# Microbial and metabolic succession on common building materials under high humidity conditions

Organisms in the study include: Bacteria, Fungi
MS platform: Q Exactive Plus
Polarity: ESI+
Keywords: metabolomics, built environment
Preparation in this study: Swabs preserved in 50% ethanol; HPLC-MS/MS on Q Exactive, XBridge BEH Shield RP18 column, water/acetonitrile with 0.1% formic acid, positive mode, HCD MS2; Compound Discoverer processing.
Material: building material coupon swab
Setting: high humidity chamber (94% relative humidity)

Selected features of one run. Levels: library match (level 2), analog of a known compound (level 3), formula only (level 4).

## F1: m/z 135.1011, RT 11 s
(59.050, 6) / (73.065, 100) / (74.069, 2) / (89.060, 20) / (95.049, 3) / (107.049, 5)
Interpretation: Ion formula C6H15O3+; adduct and structure open. Likely class: Organooxygen compounds. (p = 1.00).
Annotated peaks: 59.050 C3H7O+ (loss of C3H8O2) | 73.065 C4H9O+ (loss of C2H6O2) | 89.060 C4H9O2+ (loss of C2H6O)

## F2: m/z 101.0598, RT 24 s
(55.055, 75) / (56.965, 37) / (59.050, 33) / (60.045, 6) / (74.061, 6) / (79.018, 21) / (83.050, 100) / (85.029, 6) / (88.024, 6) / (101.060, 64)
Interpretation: Ion formula C5H9O2+; adduct and structure open. Possibly formed in the source. (p = 1.00).
Annotated peaks: 55.055 C4H7+ (loss of CH2O2) | 59.050 C3H7O+ (loss of C2H2O) | 83.050 C5H7O+ (loss of H2O) | 85.029 C4H5O2+ (loss of CH4) | 101.060 C5H9O2+ (precursor)

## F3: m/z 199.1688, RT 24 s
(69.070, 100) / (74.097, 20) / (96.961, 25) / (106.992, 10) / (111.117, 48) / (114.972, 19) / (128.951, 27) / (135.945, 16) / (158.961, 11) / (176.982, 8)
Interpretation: Likely formula C12H22O2 ([M+H]+, ion C12H23O2+). (p = 0.93).
Annotated peaks: 69.070 C5H9+ | 111.117 C8H15+ (loss of C4H8O2)

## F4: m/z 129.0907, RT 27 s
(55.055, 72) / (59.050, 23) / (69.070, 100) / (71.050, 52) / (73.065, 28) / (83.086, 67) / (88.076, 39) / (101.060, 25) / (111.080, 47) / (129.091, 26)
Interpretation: Likely formula C7H12O2 ([M+H]+, ion C7H13O2+). (p = 0.92).
Annotated peaks: 55.055 C4H7+ (loss of C3H6O2) | 59.050 C3H7O+ (loss of C4H6O) | 69.070 C5H9+ (loss of C2H4O2) | 71.050 C4H7O+ (loss of C3H6O) | 73.065 C4H9O+ (loss of C3H4O) | 83.086 C6H11+ (loss of CH2O2) | 101.060 C5H9O2+ (loss of C2H4) | 111.080 C7H11O+ (loss of H2O) | 129.091 C7H13O2+ (precursor)

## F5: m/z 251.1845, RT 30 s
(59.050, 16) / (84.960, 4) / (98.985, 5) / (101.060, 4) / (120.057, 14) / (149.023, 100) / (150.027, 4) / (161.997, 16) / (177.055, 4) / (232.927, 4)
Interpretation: No annotation.

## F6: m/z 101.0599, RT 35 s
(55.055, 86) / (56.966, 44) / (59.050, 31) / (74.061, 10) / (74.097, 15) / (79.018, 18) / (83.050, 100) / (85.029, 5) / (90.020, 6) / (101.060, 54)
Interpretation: Likely formula C5H8O2 ([M+H]+, ion C5H9O2+). (p = 0.99).
Structure candidates for C5H8O2 [M+H]+, most likely first: 0.35 Acetylacetone, CC(=O)CC(C)=O | 0.10 4-Oxopentanal, CC(=O)CCC=O | 0.09 Glutaraldehyde, O=CCCCC=O | 0.46 something else
Annotated peaks: 55.055 C4H7+ (loss of CH2O2) | 59.050 C3H7O+ (loss of C2H2O) | 83.050 C5H7O+ (loss of H2O) | 85.029 C4H5O2+ (loss of CH4) | 101.060 C5H9O2+ (precursor)

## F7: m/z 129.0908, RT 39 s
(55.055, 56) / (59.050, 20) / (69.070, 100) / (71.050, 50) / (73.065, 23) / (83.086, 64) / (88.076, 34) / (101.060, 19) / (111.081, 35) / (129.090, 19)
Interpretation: Likely formula C7H12O2 ([M+H]+, ion C7H13O2+). (p = 0.92).
Annotated peaks: 55.055 C4H7+ (loss of C3H6O2) | 59.050 C3H7O+ (loss of C4H6O) | 69.070 C5H9+ (loss of C2H4O2) | 71.050 C4H7O+ (loss of C3H6O) | 73.065 C4H9O+ (loss of C3H4O) | 83.086 C6H11+ (loss of CH2O2) | 101.060 C5H9O2+ (loss of C2H4) | 111.081 C7H11O+ (loss of H2O) | 129.090 C7H13O2+ (precursor)

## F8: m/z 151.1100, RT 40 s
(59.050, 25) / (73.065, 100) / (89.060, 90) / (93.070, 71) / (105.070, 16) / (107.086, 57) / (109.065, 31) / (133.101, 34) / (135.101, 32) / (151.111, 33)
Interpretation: Ion formula C10H15O+; adduct and structure open. (p = 0.92).
Annotated peaks: 59.050 C3H7O+ (loss of C7H8) | 73.065 C4H9O+ (loss of C6H6) | 93.070 C7H9+ (loss of C3H6O) | 105.070 C8H9+ (loss of C2H6O) | 107.086 C8H11+ (loss of C2H4O) | 109.065 C7H9O+ (loss of C3H6) | 133.101 C10H13+ (loss of H2O) | 151.111 C10H15O+ (precursor)

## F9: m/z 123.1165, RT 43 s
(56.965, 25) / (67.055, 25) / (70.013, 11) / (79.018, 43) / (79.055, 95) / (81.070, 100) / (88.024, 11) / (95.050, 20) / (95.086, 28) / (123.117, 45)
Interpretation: Ion formula C9H15+; adduct and structure open. Possibly formed in the source. (p = 0.95).
Annotated peaks: 67.055 C5H7+ (loss of C4H8) | 79.055 C6H7+ (loss of C3H8) | 81.070 C6H9+ (loss of C3H6) | 95.086 C7H11+ (loss of C2H4) | 123.117 C9H15+ (precursor)

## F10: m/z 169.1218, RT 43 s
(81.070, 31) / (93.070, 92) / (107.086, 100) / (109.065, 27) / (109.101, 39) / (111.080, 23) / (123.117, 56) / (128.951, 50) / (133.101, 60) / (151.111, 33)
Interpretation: Likely formula C10H16O2 ([M+H]+, ion C10H17O2+). (p = 0.72).
Annotated peaks: 81.070 C6H9+ (loss of C4H8O2) | 93.070 C7H9+ (loss of C3H8O2) | 107.086 C8H11+ (loss of C2H6O2) | 109.065 C7H9O+ (loss of C3H8O) | 109.101 C8H13+ (loss of C2H4O2) | 111.080 C7H11O+ (loss of C3H6O) | 123.117 C9H15+ (loss of CH2O2) | 133.101 C10H13+ (loss of 2 H2O) | 151.111 C10H15O+ (loss of H2O)

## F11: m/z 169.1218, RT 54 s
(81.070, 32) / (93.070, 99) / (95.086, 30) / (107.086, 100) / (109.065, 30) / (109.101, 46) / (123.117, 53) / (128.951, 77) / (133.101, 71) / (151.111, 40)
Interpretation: Likely formula C10H16O2 ([M+H]+, ion C10H17O2+). (p = 0.96).
Annotated peaks: 81.070 C6H9+ (loss of C4H8O2) | 93.070 C7H9+ (loss of C3H8O2) | 95.086 C7H11+ (loss of C3H6O2) | 107.086 C8H11+ (loss of C2H6O2) | 109.065 C7H9O+ (loss of C3H8O) | 109.101 C8H13+ (loss of C2H4O2) | 123.117 C9H15+ (loss of CH2O2) | 133.101 C10H13+ (loss of 2 H2O) | 151.111 C10H15O+ (loss of H2O)

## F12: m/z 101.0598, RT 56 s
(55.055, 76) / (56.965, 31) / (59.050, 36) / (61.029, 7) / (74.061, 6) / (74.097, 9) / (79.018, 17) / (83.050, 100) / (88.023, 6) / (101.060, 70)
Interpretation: Likely formula C5H8O2 ([M+H]+, ion C5H9O2+). (p = 0.99).
Structure candidates for C5H8O2 [M+H]+, most likely first: 0.35 Acetylacetone, CC(=O)CC(C)=O | 0.10 4-Oxopentanal, CC(=O)CCC=O | 0.09 Glutaraldehyde, O=CCCCC=O | 0.46 something else
Annotated peaks: 55.055 C4H7+ (loss of CH2O2) | 59.050 C3H7O+ (loss of C2H2O) | 61.029 C2H5O2+ (loss of C3H4) | 83.050 C5H7O+ (loss of H2O) | 101.060 C5H9O2+ (precursor)

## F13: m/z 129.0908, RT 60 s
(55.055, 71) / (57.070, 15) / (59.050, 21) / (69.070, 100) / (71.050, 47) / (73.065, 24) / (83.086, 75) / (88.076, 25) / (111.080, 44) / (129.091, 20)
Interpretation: Likely formula C7H12O2 ([M+H]+, ion C7H13O2+). (p = 0.92).
Annotated peaks: 55.055 C4H7+ (loss of C3H6O2) | 57.070 C4H9+ (loss of C3H4O2) | 59.050 C3H7O+ (loss of C4H6O) | 69.070 C5H9+ (loss of C2H4O2) | 71.050 C4H7O+ (loss of C3H6O) | 73.065 C4H9O+ (loss of C3H4O) | 83.086 C6H11+ (loss of CH2O2) | 111.080 C7H11O+ (loss of H2O) | 129.091 C7H13O2+ (precursor)

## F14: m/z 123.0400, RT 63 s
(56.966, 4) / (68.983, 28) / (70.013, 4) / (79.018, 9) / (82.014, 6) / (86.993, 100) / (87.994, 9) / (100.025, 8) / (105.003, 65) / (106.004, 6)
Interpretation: Unassigned.

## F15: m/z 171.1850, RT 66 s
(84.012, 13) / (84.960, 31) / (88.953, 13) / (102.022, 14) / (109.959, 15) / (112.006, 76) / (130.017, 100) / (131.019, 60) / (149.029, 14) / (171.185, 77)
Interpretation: Unknown.

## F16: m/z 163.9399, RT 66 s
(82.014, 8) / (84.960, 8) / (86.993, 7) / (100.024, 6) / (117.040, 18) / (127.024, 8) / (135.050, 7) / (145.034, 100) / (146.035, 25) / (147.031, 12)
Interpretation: No confident match or formula.

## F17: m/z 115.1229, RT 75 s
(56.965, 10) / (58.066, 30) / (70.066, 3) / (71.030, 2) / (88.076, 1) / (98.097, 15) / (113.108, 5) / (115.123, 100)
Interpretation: Ion formula C6H15N2+; adduct and structure open. (p = 1.00).
Annotated peaks: 58.066 C3H8N+ (loss of C3H7N) | 70.066 C4H8N+ (loss of C2H7N) | 98.097 C6H12N+ (loss of NH3) | 115.123 C6H15N2+ (precursor)

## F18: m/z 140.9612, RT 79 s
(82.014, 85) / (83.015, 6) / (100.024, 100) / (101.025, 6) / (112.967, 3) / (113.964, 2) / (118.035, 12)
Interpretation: Unknown.

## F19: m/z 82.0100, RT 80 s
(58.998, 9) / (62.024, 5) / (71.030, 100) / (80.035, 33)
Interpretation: No confident match or formula.

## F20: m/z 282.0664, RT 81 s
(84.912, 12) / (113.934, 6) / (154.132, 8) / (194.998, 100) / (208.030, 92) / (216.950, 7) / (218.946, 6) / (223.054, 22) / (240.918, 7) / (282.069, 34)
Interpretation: Unknown.

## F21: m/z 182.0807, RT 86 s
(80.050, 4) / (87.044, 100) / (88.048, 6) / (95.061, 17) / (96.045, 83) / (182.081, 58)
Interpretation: Ion formula C9H12NO3+; adduct and structure open. (p = 1.00).
Structure candidates for C9H11NO3 [M+H]+, most likely first: 0.06 4-(4-oxo-1-pyridinyl)butanoic acid, O=C(O)CCCn1ccc(=O)cc1 | 0.04 4-(2-oxo-1-pyridinyl)butanoic acid, O=C(O)CCCn1ccccc1=O | 0.04 O=C([O-])CCC[n+]1cccc(O)c1 (in silico) | 0.86 something else
Annotated peaks: 87.044 C4H7O2+ (loss of C5H5NO) | 96.045 C5H6NO+ (loss of C4H6O2) | 182.081 C9H12NO3+ (precursor)

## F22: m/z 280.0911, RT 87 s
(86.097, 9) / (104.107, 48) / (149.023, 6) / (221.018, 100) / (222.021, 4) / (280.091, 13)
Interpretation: C8H20NO6P, seen as [M+Na]+; assigned to Glycero-3-phosphocholine, C[N+](C)(C)CCOP(=O)([O-])OCC(O)CO. (p = 0.98).
Structure candidates for C8H20NO6P [M+Na]+, most likely first: 0.98 Glycero-3-phosphocholine, C[N+](C)(C)CCOP(=O)([O-])OCC(O)CO | 0.02 something else
Annotated peaks: 86.097 C5H12N+ | 104.107 C5H14NO+ choline | 221.018 C5H11NaO6P+ (piece *CCOP(=O)([O-])OCC(O)CO) | 280.091 C8H20NNaO6P+ (precursor)

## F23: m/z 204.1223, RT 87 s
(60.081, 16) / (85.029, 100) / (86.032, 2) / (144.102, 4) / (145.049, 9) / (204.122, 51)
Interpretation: Putatively Acetylcarnitine (C9H18NO4, [M]+): CC(=O)OC(CC(=O)O)C[N+](C)(C)C.
Annotated peaks: 60.081 C3H10N+ protonated trimethylamine | 85.029 C4H5O2+ acylcarnitine marker | 144.102 C7H14NO2+ (loss of C2H4O2) | 145.049 C6H9O4+ (piece *CC(CC(=O)O)OC(C)=O) | 204.122 C9H18NO4+ (precursor)

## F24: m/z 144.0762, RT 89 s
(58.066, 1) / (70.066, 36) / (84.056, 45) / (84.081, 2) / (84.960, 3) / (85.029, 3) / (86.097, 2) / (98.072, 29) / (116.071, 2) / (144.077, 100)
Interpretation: Ion formula C5H10N3O2+; adduct and structure open. (p = 0.99).
Annotated peaks: 70.066 C4H8N+ (loss of CH2N2O2) | 84.056 C3H6N3+ (loss of C2H4O2) | 85.029 C4H5O2+ (loss of CH5N3) | 98.072 C4H8N3+ (loss of CH2O2) | 144.077 C5H10N3O2+ (precursor)

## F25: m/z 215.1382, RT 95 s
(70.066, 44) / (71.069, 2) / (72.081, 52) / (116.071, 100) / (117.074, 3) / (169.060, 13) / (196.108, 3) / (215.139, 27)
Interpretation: Level 2: Valylproline | C10H18N2O3 | [M+H]+ | CC(C)C(N)C(=O)N1CCCC1C(=O)O.
Annotated peaks: 70.066 C4H8N+ pyrrolinium (proline/pyrrolidine immonium) | 72.081 C4H10N+ valine immonium | 116.071 C5H10NO2+ (piece *N1CCCC1C(=O)O) | 215.139 C10H19N2O3+ (precursor)

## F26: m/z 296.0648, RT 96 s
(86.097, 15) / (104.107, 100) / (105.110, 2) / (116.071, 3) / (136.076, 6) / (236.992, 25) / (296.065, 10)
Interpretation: C8H20NO6P, seen as [M+K]+; assigned to Glycero-3-phosphocholine, C[N+](C)(C)CCOP(=O)([O-])OCC(O)CO. Likely class: Glycerophospholipids. (p = 0.95).
Structure candidates for C8H20NO6P [M+K]+, most likely first: 0.95 Glycero-3-phosphocholine, C[N+](C)(C)CCOP(=O)([O-])OCC(O)CO | 0.05 something else
Annotated peaks: 86.097 C5H12N+ | 104.107 C5H14NO+ choline | 136.076 C8H10NO+ | 236.992 C5H11KO6P+ (piece *CCOP(=O)([O-])OCC(O)CO) | 296.065 C8H20KNO6P+ (precursor)

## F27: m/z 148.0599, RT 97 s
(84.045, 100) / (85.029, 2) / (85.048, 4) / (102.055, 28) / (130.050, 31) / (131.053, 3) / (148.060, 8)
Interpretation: Neutral formula C5H9NO4 ([M+H]+); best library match glutamic acid, SMILES NC(CCC(=O)O)C(=O)O. Stereochemistry is not determined.
Annotated peaks: 84.045 C4H6NO+ (loss of CH2O2 + H2O) | 85.029 C4H5O2+ (loss of CH5NO2) | 102.055 C4H8NO2+ (loss of CH2O2) | 130.050 C5H8NO3+ (loss of H2O) | 148.060 C5H10NO4+ (precursor)

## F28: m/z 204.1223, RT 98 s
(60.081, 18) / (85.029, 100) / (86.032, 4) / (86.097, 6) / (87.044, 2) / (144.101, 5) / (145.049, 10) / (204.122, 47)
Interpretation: C9H18NO4, seen as [M]+. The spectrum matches Acetylcarnitine, CC(=O)OC(CC(=O)O)C[N+](C)(C)C (MSI level 2). A positional isomer or stereoisomer could give the same spectrum.
Annotated peaks: 60.081 C3H10N+ protonated trimethylamine | 85.029 C4H5O2+ acylcarnitine marker | 144.101 C7H14NO2+ (loss of C2H4O2) | 145.049 C6H9O4+ (piece *CC(CC(=O)O)OC(C)=O) | 204.122 C9H18NO4+ (precursor)

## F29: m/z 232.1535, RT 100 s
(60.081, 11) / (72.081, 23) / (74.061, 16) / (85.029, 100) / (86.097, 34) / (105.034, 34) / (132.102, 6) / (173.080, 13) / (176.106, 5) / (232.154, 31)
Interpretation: acylcarnitine; CAR 4:0; C11H21NO4; [M+H]+.
Annotated peaks: 60.081 C3H10N+ | 72.081 C4H10N+ | 74.061 C3H8NO+ | 85.029 C4H5O2+ | 86.097 C5H12N+ | 105.034 C7H5O+ | 132.102 C6H14NO2+ | 173.080 C8H13O4+ (loss of C3H9N) | 232.154 C11H22NO4+ (precursor)

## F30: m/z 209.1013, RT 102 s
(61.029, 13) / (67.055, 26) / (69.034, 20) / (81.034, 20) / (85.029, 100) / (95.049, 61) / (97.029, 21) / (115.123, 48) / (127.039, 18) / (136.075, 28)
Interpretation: Likely formula C8H16O6 ([M+H]+, ion C8H17O6+). (p = 0.99).
Structure candidates for C8H16O6 [M+H]+, most likely first: 0.18 Eleutheroside C, CCOC1OC(CO)C(O)C(O)C1O | 0.82 something else
Annotated peaks: 61.029 C2H5O2+ | 67.055 C5H7+ | 69.034 C4H5O+ | 81.034 C5H5O+ | 85.029 C4H5O2+ | 95.049 C6H7O+ | 97.029 C5H5O2+ | 127.039 C6H7O3+ (loss of C2H10O3)

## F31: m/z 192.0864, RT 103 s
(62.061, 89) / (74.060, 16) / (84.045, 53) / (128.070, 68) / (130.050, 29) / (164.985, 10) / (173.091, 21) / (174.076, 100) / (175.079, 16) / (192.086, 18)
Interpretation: Likely formula C7H13NO5 ([M+H]+, ion C7H14NO5+). (p = 0.88).
Annotated peaks: 62.061 C2H8NO+ | 74.060 C3H8NO+ | 84.045 C4H6NO+ | 128.070 C6H10NO2+ (loss of CH2O2 + H2O) | 130.050 C5H8NO3+ (loss of C2H6O2) | 174.076 C7H12NO4+ (loss of H2O) | 192.086 C7H14NO5+ (precursor)

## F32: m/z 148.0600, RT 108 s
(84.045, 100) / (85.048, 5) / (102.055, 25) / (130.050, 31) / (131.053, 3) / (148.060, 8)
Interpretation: [M+H]+, C5H9NO4, NC(CCC(=O)O)C(=O)O, glutamic acid [level 2] A positional isomer or stereoisomer could give the same spectrum.
Annotated peaks: 84.045 C4H6NO+ (loss of CH2O2 + H2O) | 102.055 C4H8NO2+ (loss of CH2O2) | 130.050 C5H8NO3+ (loss of H2O) | 148.060 C5H10NO4+ (precursor)

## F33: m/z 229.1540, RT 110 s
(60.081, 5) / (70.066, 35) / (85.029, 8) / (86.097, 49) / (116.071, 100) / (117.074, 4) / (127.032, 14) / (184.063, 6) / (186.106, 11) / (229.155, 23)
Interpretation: Neutral formula C11H20N2O3 ([M+H]+); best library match H-Ile-Pro-OH, SMILES CCC(C)C(N)C(=O)N1CCCC1C(=O)O. Could also be Leucylproline (CC(C)CC(N)C(=O)N1CCCC1C(=O)O).
Annotated peaks: 70.066 C4H8N+ | 86.097 C5H12N+ | 116.071 C5H10NO2+ | 229.155 C11H21N2O3+ (precursor)

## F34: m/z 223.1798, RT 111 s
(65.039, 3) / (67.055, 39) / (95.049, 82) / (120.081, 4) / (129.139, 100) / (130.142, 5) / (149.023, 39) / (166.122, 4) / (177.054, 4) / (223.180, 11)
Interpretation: Likely formula C13H22N2O ([M+H]+, ion C13H23N2O+). (p = 0.99).
Structure candidates for C13H22N2O [M+H]+, most likely first: 0.28 Nigragillin, CC=CC=CC(=O)N1CC(C)N(C)CC1C | 0.10 1-(2,4,6-trimethylpiperazin-1-yl)hexa-2,4-dien-1-one, CC=CC=CC(=O)N1C(C)CN(C)CC1C | 0.62 something else
Annotated peaks: 67.055 C5H7+ | 95.049 C6H7O+ | 129.139 C7H17N2+ (loss of C6H6O) | 223.180 C13H23N2O+ (precursor)

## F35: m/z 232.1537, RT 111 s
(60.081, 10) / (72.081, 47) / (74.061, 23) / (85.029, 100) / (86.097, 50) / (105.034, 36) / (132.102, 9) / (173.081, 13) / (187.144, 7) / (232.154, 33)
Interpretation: Level 3: CAR 4:0 | C11H21NO4 | [M+H]+. The spectrum gives chain length, not branching or attachment site.
Annotated peaks: 60.081 C3H10N+ | 72.081 C4H10N+ | 74.061 C3H8NO+ | 85.029 C4H5O2+ | 86.097 C5H12N+ | 105.034 C7H5O+ | 132.102 C6H14NO2+ | 173.081 C8H13O4+ (loss of C3H9N) | 232.154 C11H22NO4+ (precursor)

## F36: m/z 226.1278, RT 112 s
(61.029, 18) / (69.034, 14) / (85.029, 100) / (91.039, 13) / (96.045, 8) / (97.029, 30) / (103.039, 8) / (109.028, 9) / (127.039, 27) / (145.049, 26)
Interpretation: Ion formula C8H20NO6+; adduct and structure open. (p = 1.00).
Annotated peaks: 61.029 C2H5O2+ | 69.034 C4H5O+ | 85.029 C4H5O2+ | 91.039 C3H7O3+ | 97.029 C5H5O2+ | 103.039 C4H7O3+ | 109.028 C6H5O2+ | 127.039 C6H7O3+ (loss of C2H13NO3) | 145.049 C6H9O4+ (loss of C2H11NO2)

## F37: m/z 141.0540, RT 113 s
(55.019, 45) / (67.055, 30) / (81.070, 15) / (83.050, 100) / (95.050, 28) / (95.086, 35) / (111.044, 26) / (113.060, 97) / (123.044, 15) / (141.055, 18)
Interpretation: Ion formula C7H9O3+; adduct and structure open. (p = 1.00).
Annotated peaks: 55.019 C3H3O+ (loss of C4H6O2) | 67.055 C5H7+ (loss of C2H2O3) | 83.050 C5H7O+ (loss of C2H2O2) | 95.050 C6H7O+ (loss of CH2O2) | 111.044 C6H7O2+ (loss of CH2O) | 113.060 C6H9O2+ (loss of CO) | 123.044 C7H7O2+ (loss of H2O) | 141.055 C7H9O3+ (precursor)

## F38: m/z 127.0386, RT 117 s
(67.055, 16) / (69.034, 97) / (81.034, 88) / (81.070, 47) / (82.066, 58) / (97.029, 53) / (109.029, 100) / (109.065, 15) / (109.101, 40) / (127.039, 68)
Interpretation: Ion formula C6H7O3+; adduct and structure open. Possibly formed in the source. (p = 0.98).
Annotated peaks: 69.034 C4H5O+ (loss of C2H2O2) | 81.034 C5H5O+ (loss of CH2O2) | 97.029 C5H5O2+ (loss of CH2O) | 109.029 C6H5O2+ (loss of H2O) | 127.039 C6H7O3+ (precursor)
